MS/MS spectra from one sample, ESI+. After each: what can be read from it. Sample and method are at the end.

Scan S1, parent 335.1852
107.0856=24 = C8H11+ / 119.0856=27 = C9H11+ / 145.1012=22 / 243.1381=21 = C16H19O2+ (C3H8O3 lost) / 257.1532=22 = C17H21O2+ (C2H6O3 lost) / 271.1693=44 = C18H23O2+ (CH2O2 + H2O lost) / 289.1796=38 = C18H25O3+ (CH2O2 lost) / 299.1641=33 = C19H23O3+ (2 H2O lost) / 317.1748=68 = C19H25O4+ (H2O lost) / 335.1848=100 = C19H27O5+ precursor
Interpretation: The ion is C19H27O5+. It comes off at 8.3 min.

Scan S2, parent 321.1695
95.0855=33 = C7H11+ / 173.1325=34 = C13H17+ / 215.1428=35 = C15H19O+ / 243.1381=33 = C16H19O2+ (C2H6O3 lost) / 257.1535=46 = C17H21O2+ (CH2O2 + H2O lost) / 261.1491=33 = C16H21O3+ (C2H4O2 lost) / 275.1645=52 = C17H23O3+ (CH2O2 lost) / 303.1590=62 = C18H23O4+ (H2O lost) / 303.1956=37 / 321.1690=100 = C18H25O5+ precursor
Interpretation: Likely formula C18H24O5 ([M+H]+, ion C18H25O5+). It comes off at 8.3 min.

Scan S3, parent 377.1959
107.0855=27 = C8H11+ / 119.0853=38 = C9H11+ / 121.1011=27 = C9H13+ / 133.1009=26 = C10H13+ / 145.1011=28 / 171.1166=26 = C13H15+ / 313.1803=29 = C20H25O3+ (CH2O2 + H2O lost) / 331.1916=26 = C20H27O4+ (CH2O2 lost) / 359.1844=59 = C21H27O5+ (H2O lost) / 377.1958=100 = C21H29O6+ precursor
Interpretation: Likely formula C21H28O6 ([M+H]+, ion C21H29O6+). It comes off at 8.3 min.

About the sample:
Source given for the study: environmental samples
Mass spectrometer: Q Exactive
Sample metadata: extract: solid phase extraction (PPL), methanol; latitude and longitude as deposited: 18.50 N, 108.50 W; setting: Surface; method: C18 reverse phase, Q Exactive, positive ESI; material: dissolved organic matter from seawater (PPL extract)
Study: Lab ETNP 2017 and 2018
Repository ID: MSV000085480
